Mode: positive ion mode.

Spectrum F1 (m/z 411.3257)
81.0700 58 C6H9+
83.0856 87 C6H11+
95.0855 41 C7H11+
107.0855 36
109.1011 48 C8H13+
121.1012 24
123.1168 33
135.1164 25
145.1012 32
147.1168 20
173.0961 661 C12H13O+
175.1116 276 C12H15O+
187.1118 37
189.0909 26
189.1273 23
191.1065 999 C12H15O2+
201.1272 30
213.1274 83 C15H17O+
215.1430 112 C15H19O+
227.1428 31
231.1377 33
241.1587 24
267.1745 29
269.1909 21
323.2362 39
380.3883 89
393.3148 385 C28H41O+ loss of H2O
394.3467 555
411.3256 500 precursor
ID: The ion is C28H43O2+. Class: Steroids and steroid derivatives. (p = 1.00). It comes off at 7.6 min.
Ranked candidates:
- C=C(CCC(C)C1CCC2C3=C(CCC21C)C1(C)CCC(O)CC1=CC3=O)C(C)C as [M+H]+ (in silico) 10%
- Ergosterol peroxide, CC(C)C(C)C=CC(C)C1CCC2C1(C)CCC1C23C=CC2(CC(O)CCC12C)OO3 as [M+H-H2O]+ 4%
- none of these 86%

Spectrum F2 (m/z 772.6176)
86.0965 103 C5H12N+
124.9997 46 C2H6O4P+
184.0732 999 C5H15NO4P+
386.3987 84 C24H52NO2+
387.4022 105
ID: Level 3: PC O-36:2 | C44H86NO7P | [M+H]+. It comes off at 7.6 min.

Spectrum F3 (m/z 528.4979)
81.0699 111 C6H9+
83.0858 39 C6H11+
84.0444 14
95.0854 123 C7H11+
97.1011 62 C7H13+
107.0858 16
109.1017 64 C8H13+
111.0730 15
111.1165 27 C8H15+
121.1014 17 C9H13+
123.1171 22 C9H15+
135.1166 19 C10H15+
304.1361 23
396.7436 16
453.8048 16
457.4413 17 C32H57O+ loss of H9NO3
462.4682 38 C31H60NO+ loss of CH6O3
473.7469 17
474.4661 168 C32H60NO+ loss of 3 H2O
487.1211 17
492.4767 318 C32H62NO2+ loss of 2 H2O
510.4876 394 C32H64NO3+ loss of H2O
528.4976 999 precursor
ID: Ion C32H66NO4+, likely [M+H]+ of C32H65NO4; structure open. (p = 0.96). It comes off at 7.7 min.
Ranked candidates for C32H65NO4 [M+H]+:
- CCCCCCCCCCCCCCC(O)C(=O)C(CO)C(O)CCCCCCCCCCCCCN 15%
- CCCCCCCCCCCCC(O)C(=O)C(CO)C(O)CCCCCCCCCCCCCCCN 8%
- CCCCCCCCCCCCCCCC(O)C(C(=O)C(O)CCCCCCCCCCCC)C(N)O 6%
- CCCCCCCCCCCCCCCC(O)C(C(=O)CC(O)CCCCCCCCCCC)C(N)O 4%
- none of these 67%

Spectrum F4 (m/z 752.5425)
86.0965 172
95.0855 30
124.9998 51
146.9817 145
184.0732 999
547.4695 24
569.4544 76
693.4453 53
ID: Not annotated. It comes off at 7.7 min.

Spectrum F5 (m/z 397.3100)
81.0700 86 C6H9+
83.0856 104 C6H11+
95.0855 92 C7H11+
97.1012 52 C7H13+
107.0855 37
109.1011 81 C8H13+
123.1171 40 C9H15+
135.1166 37
171.1170 31
173.0959 400 C12H13O+
175.1118 57 C12H15O+
185.0962 33
187.1115 59 C13H15O+
191.1065 659 C12H15O2+
197.0956 44 C14H13O+
199.1114 186 C14H15O+
205.1225 37
211.1120 138 C15H15O+
213.1268 130 C15H17O+
215.1065 34
217.1225 54 C14H17O2+
225.1269 169 C16H17O+
227.1438 88 C16H19O+
229.1224 64 C15H17O2+
231.1379 42 C15H19O2+
239.1425 105 C17H19O+
243.1375 67 C16H19O2+
251.1430 31
253.1591 86 C18H21O+
266.1665 65
267.1737 113 C19H23O+
369.3155 34
379.2996 999 C27H39O+ loss of H2O
380.3315 168
380.3811 31
397.3090 429 precursor
ID: The ion is C27H41O2+. Class: Steroids and steroid derivatives. (p = 1.00). It comes off at 7.8 min.

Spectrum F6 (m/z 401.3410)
81.0700 77 C6H9+
83.0856 47 C6H11+
91.0541 39
93.0698 37
95.0855 130 C7H11+
97.0648 55 C6H9O+
97.1013 35
105.0698 49 C8H9+
107.0856 50 C8H11+
109.1011 132 C8H13+
111.1168 36
119.0853 51 C9H11+
121.1013 63 C9H13+
123.1165 39
131.0853 54 C10H11+
133.1011 150 C10H13+
135.1169 56 C10H15+
145.1010 38
147.1168 41 C11H15+
149.0963 43 C10H13O+
149.1322 47 C11H17+
157.1011 165 C12H13+
159.1166 88 C12H15+
163.1122 65 C11H15O+
177.1272 33
185.1328 38
197.1326 43 C15H17+
211.1481 51 C16H19+
225.1640 38
247.2413 32
253.1947 44
275.2368 75 C19H31O+
289.2525 72 C20H33O+
365.3197 259 C27H41+ loss of 2 H2O
383.3308 999 C27H43O+ loss of H2O
401.3425 151 precursor
ID: Ion C27H45O2+, likely [M+H]+ of C27H44O2; structure open. Class: Steroids and steroid derivatives. (p = 0.94). It comes off at 7.8 min.
Ranked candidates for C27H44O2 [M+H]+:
- cholesta-5,7-dien-3beta,25-diol, CC(CCCC(C)(C)O)C1CCC2C3=CC=C4CC(O)CCC4(C)C3CCC21C 5%
- alfacalcidol, C=C1C(=CC=C2CCCC3(C)C2CCC3C(C)CCCC(C)C)CC(O)CC1O 4%
- CC(C)CCCC(C)C1CCC2C3=C(C(=O)CC21C)C1(C)CCC(O)CC1CC3 4%
- none of these 87%

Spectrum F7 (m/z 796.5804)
86.0965 111 C5H12N+
124.9998 56 C2H6O4P+
184.0733 999 C5H15NO4P+
ID: The ion is C45H83NO8P+. Class: Glycerophospholipids. (p = 0.94). It comes off at 7.8 min.

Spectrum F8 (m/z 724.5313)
75.0442 60 C3H7O2+
79.0547 75 C6H7+
81.0701 105 C6H9+
85.1013 565 C6H13+
86.0963 81 C5H12N+
86.8886 45
91.0541 92 C7H7+
93.0701 129 C7H9+
95.0856 110 C7H11+
107.0859 56 C8H11+
117.0704 79 C9H9+
119.0857 75 C9H11+
121.9693 45
127.9268 45
131.0854 90 C10H11+
145.1003 64 C11H13+
157.1012 49 C12H13+
159.1168 100 C12H15+
181.1581 63 C12H21O+
184.0733 212 C5H15NO4P+
185.1322 44 C14H17+
201.1651 54
211.0713 53
255.2113 62 C19H27+
273.2188 55
290.2486 71 C19H32NO+
328.2649 67
507.4404 84 C32H59O4+
544.4684 62
583.5090 999 C39H67O3+
ID: The ion is C41H75NO7P+. Class: Glycerophospholipids. (p = 0.97). It comes off at 7.8 min.

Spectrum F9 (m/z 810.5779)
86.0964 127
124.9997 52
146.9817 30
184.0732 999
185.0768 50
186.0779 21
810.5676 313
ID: Not annotated. It comes off at 8.0 min.

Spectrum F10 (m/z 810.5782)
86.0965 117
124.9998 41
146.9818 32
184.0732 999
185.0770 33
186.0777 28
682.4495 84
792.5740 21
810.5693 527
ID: No confident match or formula. It comes off at 8.1 min.

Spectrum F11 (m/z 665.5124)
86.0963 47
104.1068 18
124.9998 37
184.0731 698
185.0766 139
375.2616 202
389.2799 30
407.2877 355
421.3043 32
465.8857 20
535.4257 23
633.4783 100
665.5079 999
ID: Unknown. It comes off at 8.1 min.

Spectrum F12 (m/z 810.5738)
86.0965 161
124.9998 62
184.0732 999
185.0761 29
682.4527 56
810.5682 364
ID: No confident match or formula. It comes off at 8.1 min.

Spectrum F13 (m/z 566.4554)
86.0965 111 C5H12N+
104.1069 999 C5H14NO+
124.9996 60 C2H6O4P+
184.0731 154 C5H15NO4P+
566.4551 288 precursor
ID: The ion is C30H65NO6P+. Class: Glycerophospholipids. (p = 1.00). It comes off at 8.1 min.

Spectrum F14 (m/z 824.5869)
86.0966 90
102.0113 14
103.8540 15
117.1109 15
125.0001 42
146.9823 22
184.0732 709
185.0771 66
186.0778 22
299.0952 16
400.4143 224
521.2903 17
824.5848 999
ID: No annotation. It comes off at 8.2 min.

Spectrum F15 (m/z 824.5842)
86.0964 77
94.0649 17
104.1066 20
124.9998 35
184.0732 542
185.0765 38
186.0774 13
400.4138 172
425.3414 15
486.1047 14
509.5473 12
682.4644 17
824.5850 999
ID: Unknown. It comes off at 8.2 min.

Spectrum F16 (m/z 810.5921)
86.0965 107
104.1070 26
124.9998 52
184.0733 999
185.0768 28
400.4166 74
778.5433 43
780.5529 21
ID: No confident match or formula. It comes off at 8.2 min.

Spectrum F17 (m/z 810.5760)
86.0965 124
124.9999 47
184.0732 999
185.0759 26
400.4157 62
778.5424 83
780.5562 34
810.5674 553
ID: Not annotated. It comes off at 8.2 min.

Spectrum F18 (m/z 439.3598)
81.0699 51 C6H9+
83.0857 42 C6H11+
93.0700 30
95.0857 72 C7H11+
109.1012 57 C8H13+
111.1163 23
123.1168 58 C9H15+
145.1012 45 C11H13+
147.1165 25
171.0808 23
173.0961 663 C12H13O+
175.1118 258 C12H15O+
185.0959 21
187.1121 54 C13H15O+
191.1065 999 C12H15O2+
199.1121 32
201.1274 78 C14H17O+
213.1280 82 C15H17O+
215.1432 58 C15H19O+
227.1431 53 C16H19O+
229.1595 31
231.1380 45 C15H19O2+
241.1587 61 C17H21O+
253.1586 28
255.1735 34
269.1878 20
295.2045 25
309.2211 49 C22H29O+
421.2970 29
421.3470 365 C30H45O+ loss of H2O
439.3612 355 precursor
ID: The ion is C30H47O2+. Class: Steroids and steroid derivatives. (p = 1.00). It comes off at 8.3 min.
Ranked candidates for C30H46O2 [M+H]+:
- CC(C)CCCC(C)C1CCC2(C)C3=C(C=CC12C)C1(C)CCC(O)C(C)(C)C1=CC3=O 5%
- CC(CCCC(C)C1CCC2C3=C(CCC21C)C1(C)CCC(O)CC1=CC3=O)C1CC1C (in silico) 5%
- none of these 90%

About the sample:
Organism or sample type: Tunicata
MS platform: 6545 Q-TOF LC/MS
Preparation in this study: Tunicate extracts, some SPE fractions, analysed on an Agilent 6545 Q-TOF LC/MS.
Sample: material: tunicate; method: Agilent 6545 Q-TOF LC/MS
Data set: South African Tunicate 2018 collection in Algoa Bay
